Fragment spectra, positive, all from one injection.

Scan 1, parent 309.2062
81.0700=1 [C6H9+], 93.0699=1 [C7H9+], 95.0492=1 [C6H7O+], 95.0857=2 [C7H11+], 97.0649=3 [C6H9O+], 107.0855=1 [C8H11+], 109.0647=2 [C7H9O+], 109.1014=2 [C8H13+], 111.0442=2 [C6H7O2+], 115.0755=2 [C6H11O2+], 119.0855=1 [C9H11+], 123.0805=3, 133.1010=1, 137.0959=1, 139.0757=3 [C8H11O2+], 147.0804=2 [C10H11O+], 151.0755=5 [C9H11O2+], 161.0958=1 [C11H13O+], 175.0756=1, 175.1117=1 [C12H15O+], 189.0914=1, 190.0977=5, 203.1073=2, 213.1270=1 [C15H17O+], 217.0857=1, 217.1224=1, 221.0804=1, 231.1018=1, 232.1086=4, 259.1336=1, 273.1483=1, 277.1438=3, 291.1233=1, 291.1609=2, 291.1956=29 [C18H27O3+], 309.2059=100 [C18H29O4+ precursor]
Annotation: The ion is C18H29O4+. Observed at 5.8 min.

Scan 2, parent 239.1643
85.0286=7 [C4H5O2+], 93.0700=3, 97.0649=4, 99.0442=6 [C5H7O2+], 101.0598=11 [C5H9O2+], 105.0700=4, 107.0856=4, 109.0649=16 [C7H9O+], 109.1013=12 [C8H13+], 113.0598=11 [C6H9O2+], 119.0856=5 [C9H11+], 121.1013=30, 123.0805=100, 133.1013=4, 137.0961=3, 139.1118=8 [C9H15O+], 145.1013=4, 147.0805=3, 151.0756=3, 151.1118=6 [C10H15O+], 161.0962=8 [C11H13O+], 161.1326=4 [C12H17+], 163.1119=13 [C11H15O+], 165.0912=5 [C10H13O2+], 165.1274=4, 175.1120=4 [C12H15O+], 179.1068=6 [C11H15O2+], 181.0866=3, 181.1224=12 [C11H17O2+], 185.1325=4 [C14H17+], 193.1225=21 [C12H17O2+], 203.1068=4, 203.1433=5 [C14H19O+], 221.1176=6, 221.1532=3, 239.1641=9 [C14H23O3+ precursor]
Annotation: The ion is C14H23O3+. Observed at 5.6 min.

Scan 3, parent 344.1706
95.0856=6 [C7H11+], 97.0649=9 [C6H9O+], 97.1013=6 [C7H13+], 107.0855=10 [C8H11+], 109.0650=8 [C7H9O+], 115.0755=11 [C6H11O2+], 123.0805=12, 125.0962=13 [C8H13O+], 129.0184=14 [C5H5O4+], 137.0602=7 [C8H9O2+], 137.0961=5, 139.0756=5 [C8H11O2+], 147.0804=5 [C10H11O+], 161.0961=6 [C11H13O+], 165.0912=24 [C10H13O2+], 167.0706=5 [C9H11O3+], 169.0861=7 [C9H13O3+], 179.1071=5 [C11H15O2+], 189.0914=14 [C12H13O2+], 203.1067=5 [C13H15O2+], 207.1018=61 [C12H15O3+], 225.0788=14 [C14H11NO2+•], 225.1123=100 [C12H17O4+], 231.1018=15 [C14H15O3+], 235.0602=9, 239.1284=5 [C13H19O4+], 249.1122=17 [C14H17O4+], 259.0970=9 [C15H15O4+], 267.1231=13 [C14H19O5+], 277.1075=10 [C15H17O5+], 291.1591=5, 295.1177=9 [C15H19O6+], 309.1334=8 [C16H21O6+], 309.1701=5, 313.1282=11 [C15H21O7+], 327.1441=5 [C16H23O7+]
Annotation: The ion is C16H26NO7+. Observed at 5.8 min.

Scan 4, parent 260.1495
95.0856=6 [C7H11+], 97.0649=5 [C6H9O+], 99.0806=4, 105.0700=31 [C8H9+], 109.0648=5 [C7H9O+], 109.1013=4 [C8H13+], 113.0597=6 [C6H9O2+], 115.0753=6 [C6H11O2+], 119.0857=7 [C9H11+], 121.1012=7, 123.0805=13, 127.0392=5 [C6H7O3+], 133.0649=30 [C9H9O+], 133.1010=4, 137.0964=8, 139.0756=9 [C8H11O2+], 147.0807=21 [C10H11O+], 147.1170=3, 151.0754=11 [C9H11O2+], 161.0599=37 [C10H9O2+], 161.1326=5, 165.0912=100 [C10H13O2+], 169.0862=9 [C9H13O3+], 175.0754=8 [C11H11O2+], 179.1067=7 [C11H15O2+], 179.1433=7, 183.1018=40 [C10H15O3+], 193.0861=82 [C11H13O3+], 197.1176=4 [C11H17O3+], 207.1026=5 [C12H15O3+], 207.1383=11, 211.0967=52 [C11H15O4+], 225.1126=20 [C12H17O4+], 225.1478=9, 243.1231=22 [C12H19O5+], 243.1592=7
Annotation: The ion is C12H22NO5+. Observed at 5.7 min.

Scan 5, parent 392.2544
86.0966=78 [C5H12N+], 93.0699=2, 95.0494=2, 97.0650=4, 101.0597=2, 107.0858=2, 109.0648=4, 109.1014=2, 111.0441=2, 111.0806=4, 113.0600=5 [C6H9O2+], 115.0755=3, 120.0809=56 [C8H10N+], 121.0650=3, 121.1013=3, 123.0804=4, 125.0960=3, 129.0548=2, 131.0704=2, 137.0600=2, 137.0962=2, 145.0861=3, 149.0236=100 [C8H5O3+], 150.0270=51, 151.0758=3, 153.0911=3, 163.0756=4, 167.0343=8 [C8H7O4+], 167.0706=3, 168.0380=4, 169.0864=4 [C9H13O3+], 180.1021=84 [C10H14NO2+], 185.1651=93 [C10H21N2O+], 213.1601=29 [C11H21N2O2+], 233.1646=3, 279.1707=6 [C15H23N2O3+]
Annotation: C21H34N3O4+; most likely C21H33N3O4 as [M+H]+. No structure assigned. Observed at 5.7 min.

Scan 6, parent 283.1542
93.0700=22 [C7H9+], 95.0857=30 [C7H11+], 97.0649=47 [C6H9O+], 107.0856=21 [C8H11+], 109.0649=38 [C7H9O+], 109.1012=23 [C8H13+], 111.0442=20 [C6H7O2+], 111.0806=20 [C7H11O+], 113.0599=37 [C6H9O2+], 115.0756=28 [C6H11O2+], 119.0856=30 [C9H11+], 121.0650=20 [C8H9O+], 121.1014=45, 123.0806=100, 133.1011=20, 135.0805=32 [C9H11O+], 137.0963=29, 139.0756=37 [C8H11O2+], 145.1015=22 [C11H13+], 149.0961=20 [C10H13O+], 159.1169=24 [C12H15+], 161.0961=21 [C11H13O+], 163.0756=23 [C10H11O2+], 163.1120=23 [C11H15O+], 177.1274=21 [C12H17O+], 179.1069=35 [C11H15O2+], 187.1121=23 [C13H15O+], 191.0702=25, 191.1070=26 [C12H15O2+], 205.1224=30 [C13H17O2+], 219.1382=33 [C14H19O2+], 225.1122=23 [C12H17O4+], 247.1334=40 [C15H19O3+], 251.0910=21, 265.1439=43 [C15H21O4+], 283.1524=50 [C15H23O5+ precursor]
Annotation: The ion is C15H23O5+. Observed at 5.8 min.

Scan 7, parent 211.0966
79.0544=1, 81.0702=1, 83.0857=1, 91.0544=4 [C7H7+], 93.0700=2, 95.0492=3, 95.0858=1, 105.0337=58 [C7H5O+], 105.0700=45 [C8H9+], 107.0856=3, 109.0649=3, 109.1012=2, 111.0805=1, 119.0492=2, 119.0857=2, 123.0805=7, 123.1168=1, 125.0962=2, 133.0649=23 [C9H9O+], 133.1011=2, 135.0805=3, 137.0597=2, 137.0965=1, 147.1171=2, 149.0599=100 [C9H9O2+], 151.0755=9 [C9H11O2+], 151.1120=4, 153.0912=4 [C9H13O2+], 161.0599=14 [C10H9O2+], 165.0912=16 [C10H13O2+], 165.1276=2, 175.1125=1, 179.0703=4, 193.0861=3, 193.1224=5, 211.0968=1 [C11H15O4+ precursor]
Annotation: The ion is C11H15O4+. Observed at 5.6 min.

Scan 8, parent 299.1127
85.0287=3, 91.0543=2, 95.0857=3, 97.0649=5 [C6H9O+], 107.0856=3, 109.0648=3, 109.1013=2, 113.0597=3, 115.0755=3, 121.1013=2, 123.0806=4, 125.0961=3, 133.0649=3, 135.0807=3, 137.0963=3, 139.0754=2, 147.0437=2, 149.0597=2, 151.0756=3, 161.0964=2, 165.0550=2, 175.0391=4, 179.0705=11 [C10H11O3+], 179.1064=3, 193.0499=4, 197.1174=2, 203.0338=2, 207.0654=10 [C11H11O4+], 221.1168=3, 225.0760=100 [C11H13O5+], 235.0603=31 [C12H11O5+], 239.0910=2, 239.1277=4, 253.0701=4, 267.0865=8 [C13H15O6+], 299.1133=4 [C14H19O7+ precursor]
Annotation: C14H19O7+; most likely C14H18O7 as [M+H]+. No structure assigned. Observed at 5.8 min.

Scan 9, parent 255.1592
93.0700=3, 95.0856=18 [C7H11+], 97.0649=21 [C6H9O+], 99.0441=9 [C5H7O2+], 101.0598=28 [C5H9O2+], 107.0856=4 [C8H11+], 109.0650=4, 109.1013=77 [C8H13+], 113.0598=3, 119.0857=6 [C9H11+], 121.1012=9, 123.0805=100, 131.0857=3, 133.1013=3, 135.0806=6 [C9H11O+], 135.1169=5 [C10H15+], 137.0962=40, 139.0755=25 [C8H11O2+], 139.1116=3, 141.0910=6 [C8H13O2+], 149.0964=3, 155.1069=2, 159.1170=24 [C12H15+], 161.0962=9 [C11H13O+], 163.0755=6, 173.1326=3, 177.0919=4, 177.1276=21 [C12H17O+], 179.1068=36 [C11H15O2+], 195.1018=6 [C11H15O3+], 197.1176=6 [C11H17O3+], 201.1275=20 [C14H17O+], 219.1382=37 [C14H19O2+], 223.0967=16, 237.1488=9 [C14H21O3+], 255.1593=9 [C14H23O4+ precursor]
Annotation: C14H23O4+; most likely C14H22O4 as [M+H]+. No structure assigned. Observed at 5.7 min.

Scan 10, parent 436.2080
84.0446=14 [C4H6NO+], 103.0542=2, 114.0550=1, 116.0708=23 [C5H10NO2+], 120.0809=100 [C8H10N+], 131.0495=1, 144.0658=31 [C6H10NO3+], 158.0815=8 [C7H12NO3+], 159.0655=5 [C7H11O4+], 176.0921=74 [C7H14NO4+], 186.0916=2, 261.1238=1, 263.1399=2, 291.1346=3, 323.1607=18 [C16H23N2O5+], 436.2055=1 [C21H30N3O7+ precursor]
Annotation: C21H30N3O7+; most likely C21H29N3O7 as [M+H]+. No structure assigned. Observed at 5.7 min.
Ranked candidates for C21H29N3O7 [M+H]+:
- COC(=O)CCC(NC(=O)C(Cc1ccccc1)NC(=O)C(C)NC(C)=O)C(=O)OC (in silico): 17%
- none of these: 83%

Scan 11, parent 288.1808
97.0650=20 [C6H9O+], 105.0700=32 [C8H9+], 109.1014=19 [C8H13+], 111.0440=15 [C6H7O2+], 113.0600=17 [C6H9O2+], 121.1015=26, 123.0805=27, 133.0651=32 [C9H9O+], 137.0963=20, 139.0756=54 [C8H11O2+], 147.1170=17 [C11H15+], 153.0912=18 [C9H13O2+], 161.0600=55, 165.0913=66, 175.1121=18 [C12H15O+], 179.0708=16, 179.1069=17 [C11H15O2+], 189.1275=13 [C13H17O+], 193.0862=100 [C11H13O3+], 193.1227=24 [C12H17O2+], 195.1020=20 [C11H15O3+], 197.1174=17 [C11H17O3+], 207.1383=23 [C13H19O2+], 211.0968=45 [C11H15O4+], 221.0823=21, 221.1171=25 [C13H17O3+], 225.1129=19 [C12H17O4+], 225.1486=14 [C13H21O3+], 235.1336=33 [C14H19O3+], 239.0921=20, 239.1280=15 [C13H19O4+], 253.1077=22, 253.1437=59 [C14H21O4+], 270.2432=15, 271.1182=16, 271.1536=19 [C14H23O5+]
Annotation: The ion is C14H26NO5+. Observed at 5.6 min.

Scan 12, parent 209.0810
79.0544=2, 91.0543=2, 93.0701=2, 95.0856=1, 97.0285=2, 97.0649=2, 103.0544=2, 105.0699=2, 107.0857=3, 109.0649=4, 111.0805=5 [C7H11O+], 117.0700=2, 119.0856=2, 121.0649=2, 121.1013=2, 123.0806=5, 125.0962=1, 131.0856=2, 133.1013=2, 135.0807=2, 135.1170=3, 139.1119=1, 145.1013=2, 149.0599=16 [C9H9O2+], 149.0964=3, 151.0757=1, 153.0912=24 [C9H13O2+], 163.0754=2, 163.1120=2, 167.0705=100 [C9H11O3+], 173.1327=3, 177.0548=40 [C10H9O3+], 191.0703=2, 191.1070=3, 191.1432=26, 209.0810=6 [C11H13O4+ precursor]
Annotation: The ion is C11H13O4+. Observed at 5.7 min.

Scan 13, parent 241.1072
93.0700=27 [C7H9+], 95.0856=16 [C7H11+], 107.0857=27 [C8H11+], 109.0648=18 [C7H9O+], 109.1014=23 [C8H13+], 111.0806=16 [C7H11O+], 113.0598=32 [C6H9O2+], 115.0390=72 [C5H7O3+], 119.0856=23 [C9H11+], 121.0649=30 [C8H9O+], 121.1012=35, 123.0805=58, 131.0493=19 [C9H7O+], 131.0857=16 [C10H11+], 135.0805=30 [C9H11O+], 135.1168=17 [C10H15+], 137.0961=16, 145.1012=21 [C11H13+], 149.0599=70 [C9H9O2+], 149.0962=25 [C10H13O+], 159.0440=15 [C10H7O2+], 159.1172=20, 163.0756=24 [C10H11O2+], 163.1118=43 [C11H15O+], 167.0704=100 [C9H11O3+], 177.0548=65 [C10H9O3+], 177.1274=27, 181.0860=36 [C10H13O3+], 183.1018=19 [C10H15O3+], 191.0704=15 [C11H11O3+], 191.1068=72, 205.1226=27, 209.0813=29 [C11H13O4+], 209.1171=23, 223.1329=46, 241.1063=15 [C12H17O5+ precursor]
Annotation: C12H17O5+; most likely C12H16O5 as [M+H]+. No structure assigned. Observed at 5.8 min.
Ranked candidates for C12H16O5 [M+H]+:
- COC(=O)C1=COC(OC)C2C(CO)=CCC12: 37%
- Papyracillic acid methyl Acetal, C=C1C(C)C(C)(OC)OC12OC(=O)C=C2OC: 15%
- COC(=O)C1=COC(OC)C2C(C)C(=O)CC12: 7%
- COC(=O)C=CC1CCC(C=CC(=O)OC)O1: 4%
- none of these: 37%

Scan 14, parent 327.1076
91.0543=1, 93.0700=1, 97.0649=3, 107.0492=1, 107.0855=1, 109.0651=2, 111.0807=2, 115.0754=3, 119.0493=2, 121.0650=1, 123.0804=2, 135.0080=2, 135.0805=3, 137.0599=2, 139.0760=1, 147.0443=3, 149.0601=1, 151.0392=4 [C8H7O3+], 151.0754=2, 163.0755=1, 165.0550=7 [C9H9O3+], 175.0392=20 [C10H7O3+], 179.0705=35 [C10H11O3+], 193.0497=7 [C10H9O4+], 203.0340=43, 207.0655=25 [C11H11O4+], 221.0448=11 [C11H9O5+], 225.0761=100 [C11H13O5+], 231.0291=5 [C12H7O5+], 235.0604=54 [C12H11O5+], 249.0397=4 [C12H9O6+], 253.0708=5 [C12H13O6+], 263.0554=37 [C13H11O6+], 277.0716=7 [C14H13O6+], 281.0659=26 [C13H13O7+], 295.0816=50 [C14H15O7+]
Annotation: C15H19O8+; most likely C15H18O8 as [M+H]+. No structure assigned. Observed at 5.6 min.

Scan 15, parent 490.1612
118.0656=4 [C8H8N+], 123.0806=3, 146.0602=24 [C9H8NO+], 160.0396=18 [C9H6NO2+], 178.0500=4 [C9H8NO3+], 198.1155=4, 226.1104=9, 227.1183=5 [C14H15N2O+], 237.1016=5 [C15H13N2O+], 252.0894=7, 253.0979=6 [C15H13N2O2+], 265.0974=13 [C16H13N2O2+], 266.1056=3, 267.0770=5 [C15H11N2O3+], 267.1128=9 [C16H15N2O2+], 277.0614=3, 279.1123=7 [C17H15N2O2+], 293.0923=88 [C17H13N2O3+], 295.1082=3, 307.1083=10 [C18H15N2O3+], 311.1029=100 [C17H15N2O4+], 384.1350=9 [C23H18N3O3+], 386.1520=4, 398.1530=3, 402.1458=4 [C23H20N3O4+], 412.1294=6 [C24H18N3O4+], 424.1329=4, 425.1376=5, 426.1451=15 [C25H20N3O4+], 428.1621=3, 430.1402=16 [C24H20N3O5+], 442.1455=4, 443.1476=5, 444.1552=7 [C25H22N3O5+], 454.1397=26 [C26H20N3O5+], 472.1505=13 [C26H22N3O6+]
Annotation: C26H24N3O7+; most likely C26H23N3O7 as [M+H]+. No structure assigned. Class: Benzene and substituted derivatives. Observed at 5.8 min.

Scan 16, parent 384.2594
83.0858=5 [C6H11+], 85.0287=4, 87.0443=4, 89.0599=100 [C4H9O2+], 95.0493=3, 98.0965=3, 99.0442=30 [C5H7O2+], 101.0598=20 [C5H9O2+], 105.0699=3, 109.0650=4 [C7H9O+], 111.0442=3, 111.0805=5 [C7H11O+], 113.0599=3, 117.0548=31 [C5H9O3+], 117.0911=3, 123.0805=3, 129.0911=11 [C7H13O2+], 131.0703=7 [C6H11O3+], 133.0861=93, 141.0547=3, 151.0757=3, 155.1069=79 [C9H15O2+], 173.1186=4, 177.1123=13 [C8H17O4+], 201.0753=3, 221.1380=8 [C10H21O5+], 229.1223=3, 303.1602=4, 321.1707=4, 331.1545=4, 349.1351=5, 349.1666=4, 349.2229=42 [C17H33O7+], 367.1348=4, 367.1842=3, 367.2332=3
Annotation: C17H38NO8+; most likely C17H34O8 as [M+NH4]+. No structure assigned. Observed at 5.8 min.

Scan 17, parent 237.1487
85.0286=4 [C4H5O2+], 93.0700=4 [C7H9+], 99.0442=7 [C5H7O2+], 101.0421=5, 107.0856=3 [C8H11+], 109.0649=4 [C7H9O+], 117.0700=3 [C9H9+], 119.0856=5 [C9H11+], 121.0650=4 [C8H9O+], 121.1014=3, 123.0805=3, 125.0600=2 [C7H9O2+], 131.0857=5 [C10H11+], 133.1013=6, 135.0804=5 [C9H11O+], 135.1169=4 [C10H15+], 137.0599=4 [C8H9O2+], 137.0962=4, 149.0962=3 [C10H13O+], 159.0807=4 [C11H11O+], 159.1170=15 [C12H15+], 161.0963=9 [C11H13O+], 163.0756=13 [C10H11O2+], 173.1328=4 [C13H17+], 177.0402=10, 177.0549=3, 177.0912=6 [C11H13O2+], 177.1275=11 [C12H17O+], 179.1068=5 [C11H15O2+], 181.0860=6 [C10H13O3+], 191.1067=4 [C12H15O2+], 201.1274=5 [C14H17O+], 205.0350=2, 219.1053=3, 219.1382=22 [C14H19O2+], 237.1487=100 [C14H21O3+ precursor]
Annotation: Formula only (level 4): ion C14H21O3+; adduct uncertain. Observed at 5.6 min.

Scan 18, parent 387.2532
93.0699=5 [C7H9+], 95.0491=4 [C6H7O+], 95.0855=7 [C7H11+], 97.0649=17 [C6H9O+], 99.0442=7 [C5H7O2+], 109.0649=8 [C7H9O+], 109.1012=6 [C8H13+], 111.0441=5 [C6H7O2+], 111.0809=5 [C7H11O+], 113.0600=6 [C6H9O2+], 115.0756=12 [C6H11O2+], 121.0643=4 [C8H9O+], 121.1010=11, 123.0804=19, 133.1013=5, 135.0805=7 [C9H11O+], 137.0965=9, 139.0757=7 [C8H11O2+], 141.0923=5, 151.0760=7 [C9H11O2+], 153.0914=4 [C9H13O2+], 155.1069=5 [C9H15O2+], 161.0974=5, 163.0758=4 [C10H11O2+], 163.1123=4 [C11H15O+], 169.0860=6 [C9H13O3+], 179.1067=11 [C11H15O2+], 183.1023=7 [C10H15O3+], 189.1274=4 [C13H17O+], 197.1172=6 [C11H17O3+], 211.1325=4 [C12H19O3+], 269.0777=5, 310.1324=5, 351.1430=6, 352.1487=6, 387.2548=100 [C24H35O4+ precursor]
Annotation: The ion is C24H35O4+. Observed at 5.7 min.
Ranked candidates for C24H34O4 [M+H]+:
- Medroxyprogesterone acetate, CC(=O)OC1(C(C)=O)CCC2C3CC(C)C4=CC(=O)CCC4(C)C3CCC21C: 16%
- CC1C=C(CCCCCCC#CCCCCCCC2=CC(C)OC2=O)C(=O)O1: 8%
- CC(=O)OCC(=O)C1CCC2C3CC(C)C4=CC(=O)CCC4(C)C3CCC12C: 5%
- Proligestone, CCC1OC2(C(C)=O)CCC3(O1)C1CCC4=CC(=O)CCC4(C)C1CCC23C: 4%
- none of these: 67%

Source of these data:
Source: Pseudo-nitzschia cuspidata
MS platform: Q Exactive
Treatment: jasmonic acid
Method: Q Exactive
Title: 220420 PcuspJA EnvMetabOrbi
Keywords: Ocean
Repository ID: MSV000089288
